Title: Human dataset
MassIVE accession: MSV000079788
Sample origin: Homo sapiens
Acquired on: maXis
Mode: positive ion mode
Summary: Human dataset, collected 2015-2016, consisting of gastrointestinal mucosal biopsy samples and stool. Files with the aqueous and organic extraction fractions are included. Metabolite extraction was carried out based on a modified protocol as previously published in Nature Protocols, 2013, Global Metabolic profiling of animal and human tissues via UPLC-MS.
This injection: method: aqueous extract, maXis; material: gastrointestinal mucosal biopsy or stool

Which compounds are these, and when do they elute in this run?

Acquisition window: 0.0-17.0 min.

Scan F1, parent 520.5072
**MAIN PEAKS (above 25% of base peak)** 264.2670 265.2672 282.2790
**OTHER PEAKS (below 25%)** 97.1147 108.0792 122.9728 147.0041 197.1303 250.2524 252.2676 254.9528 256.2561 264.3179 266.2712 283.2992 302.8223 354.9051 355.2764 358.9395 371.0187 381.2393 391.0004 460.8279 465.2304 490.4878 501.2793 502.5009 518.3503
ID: Level 3: Cer 18:1;O2/16:0 | C34H67NO3 | [M+H-H2O]+. Double-bond positions are not determined. It comes off at 13.7 min.
Annotated peaks: 108.0792 = C7H10N+; 250.2524 = C17H32N+; 252.2676 = C17H34N+; 264.2670 = C18H34N+; 282.2790 = C18H36NO+; 283.2992 = C19H39O+; 502.5009 = C34H64NO+ (loss of H2O)

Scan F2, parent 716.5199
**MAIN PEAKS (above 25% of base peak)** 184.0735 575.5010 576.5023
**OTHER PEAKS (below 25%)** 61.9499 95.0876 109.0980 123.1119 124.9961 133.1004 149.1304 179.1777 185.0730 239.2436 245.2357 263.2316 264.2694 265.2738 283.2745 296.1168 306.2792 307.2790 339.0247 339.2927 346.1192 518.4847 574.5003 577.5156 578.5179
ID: Ion formula C39H75NO8P+; adduct and structure open. It comes off at 13.2 min.
Annotated peaks: 133.1004 = C10H13+; 179.1777 = C13H23+; 184.0735 = C5H15NO4P+; 264.2694 = C18H34N+; 306.2792 = C20H36NO+; 575.5010 = C37H67O4+; 577.5156 = C37H69O4+

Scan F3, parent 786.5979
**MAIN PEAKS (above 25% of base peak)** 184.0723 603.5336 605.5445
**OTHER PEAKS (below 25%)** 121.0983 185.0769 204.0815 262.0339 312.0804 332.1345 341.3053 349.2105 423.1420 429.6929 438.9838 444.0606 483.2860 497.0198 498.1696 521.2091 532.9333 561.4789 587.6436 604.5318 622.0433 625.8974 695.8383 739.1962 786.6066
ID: [M+H]+ of PC 36:2, C44H84NO8P (rule-based lipid annotation). Sum composition; the individual chains are not resolved. It comes off at 11.0 min.
Annotated peaks: 184.0723 = C5H15NO4P+; 204.0815 = C15H10N+; 341.3053 = C21H41O3+; 349.2105 = C17H34O5P+; 587.6436 = C42H83+; 603.5336 = C39H71O4+; 786.6066 = precursor

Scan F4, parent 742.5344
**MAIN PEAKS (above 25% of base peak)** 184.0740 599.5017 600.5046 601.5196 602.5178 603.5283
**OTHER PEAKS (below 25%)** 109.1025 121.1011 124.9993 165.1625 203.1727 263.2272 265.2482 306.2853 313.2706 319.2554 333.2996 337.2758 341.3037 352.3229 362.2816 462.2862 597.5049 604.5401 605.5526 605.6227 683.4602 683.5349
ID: Ion formula C41H77NO8P+; adduct and structure open. It comes off at 13.3 min.
Annotated peaks: 121.1011 = C9H13+; 124.9993 = C2H6O4P+; 165.1625 = C12H21+; 313.2706 = C19H37O3+; 333.2996 = C19H41O4+; 341.3037 = C21H41O3+; 599.5017 = C39H67O4+; 601.5196 = C39H69O4+; 605.5526 = C39H73O4+; 683.4602 = C38H68O8P+ (loss of C3H9N); 683.5349 = C40H76O6P+ (loss of CHNO2)

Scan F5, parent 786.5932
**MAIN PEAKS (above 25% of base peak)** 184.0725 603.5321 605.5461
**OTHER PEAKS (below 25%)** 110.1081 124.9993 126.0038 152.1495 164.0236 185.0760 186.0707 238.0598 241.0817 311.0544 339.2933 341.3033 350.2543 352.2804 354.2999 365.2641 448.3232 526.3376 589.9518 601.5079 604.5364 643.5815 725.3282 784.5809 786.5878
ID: Ion formula C44H85NO8P+; adduct and structure open. It comes off at 12.0 min.
Annotated peaks: 124.9993 = C2H6O4P+; 184.0725 = C5H15NO4P+; 341.3033 = C21H41O3+; 354.2999 = C21H40NO3+; 603.5321 = C39H71O4+; 605.5461 = C39H73O4+

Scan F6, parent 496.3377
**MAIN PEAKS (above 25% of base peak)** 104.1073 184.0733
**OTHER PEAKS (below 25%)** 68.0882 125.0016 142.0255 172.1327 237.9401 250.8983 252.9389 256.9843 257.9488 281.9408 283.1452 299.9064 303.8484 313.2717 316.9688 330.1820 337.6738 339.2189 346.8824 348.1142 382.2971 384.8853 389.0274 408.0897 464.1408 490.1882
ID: [M+H]+ of LPC 16:0, C24H50NO7P (rule-based lipid annotation). It comes off at 9.3 min.
Annotated peaks: 104.1073 = C5H14NO+; 142.0255 = C2H9NO4P+; 172.1327 = C9H18NO2+; 184.0733 = C5H15NO4P+; 313.2717 = C19H37O3+

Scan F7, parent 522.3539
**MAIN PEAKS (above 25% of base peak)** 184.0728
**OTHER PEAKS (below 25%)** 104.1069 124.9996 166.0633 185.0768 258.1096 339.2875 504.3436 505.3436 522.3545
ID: [M+H]+ of LPC 18:1, C26H52NO7P (rule-based lipid annotation). It comes off at 8.9 min.
Annotated peaks: 104.1069 = C5H14NO+; 124.9996 = C2H6O4P+; 184.0728 = C5H15NO4P+; 339.2875 = C21H39O3+; 504.3436 = C26H51NO6P+ (loss of H2O); 522.3545 = precursor

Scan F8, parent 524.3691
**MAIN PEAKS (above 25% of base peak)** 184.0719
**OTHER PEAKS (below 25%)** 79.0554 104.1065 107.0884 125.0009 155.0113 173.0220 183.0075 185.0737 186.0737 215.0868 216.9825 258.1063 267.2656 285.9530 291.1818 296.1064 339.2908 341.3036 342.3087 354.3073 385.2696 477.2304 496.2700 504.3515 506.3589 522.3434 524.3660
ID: Lipid: LPC 18:0 (C26H54NO7P, [M+H]+). The spectrum gives chain length, not branching or attachment site. It comes off at 9.4 min.
Annotated peaks: 104.1065 = C5H14NO+; 184.0719 = C5H15NO4P+; 341.3036 = C21H41O3+; 506.3589 = C26H53NO6P+ (loss of H2O); 524.3660 = precursor

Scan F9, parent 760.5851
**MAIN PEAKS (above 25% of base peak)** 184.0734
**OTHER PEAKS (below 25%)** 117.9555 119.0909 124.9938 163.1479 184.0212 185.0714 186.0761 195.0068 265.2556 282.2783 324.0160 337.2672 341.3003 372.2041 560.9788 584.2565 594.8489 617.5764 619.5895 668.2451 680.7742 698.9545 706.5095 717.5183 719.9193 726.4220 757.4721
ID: Fragments are those of a phosphatidylcholine. Mass fits PC 34:1, C42H82NO8P, as [M+H]+. Only the total of carbons and double bonds is known. It comes off at 14.3 min.
Annotated peaks: 163.1479 = C12H19+; 184.0734 = C5H15NO4P+; 282.2783 = C18H36NO+

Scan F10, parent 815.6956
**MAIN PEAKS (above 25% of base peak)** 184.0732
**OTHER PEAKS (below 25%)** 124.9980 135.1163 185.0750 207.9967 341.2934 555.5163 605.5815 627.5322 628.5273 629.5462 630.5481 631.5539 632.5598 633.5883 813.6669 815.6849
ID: sphingomyelin; SM 42:1;O2; C47H95N2O6P; [M+H]+. It comes off at 12.8 min.
Annotated peaks: 184.0732 = C5H15NO4P+; 631.5539 = C36H76N2O4P+
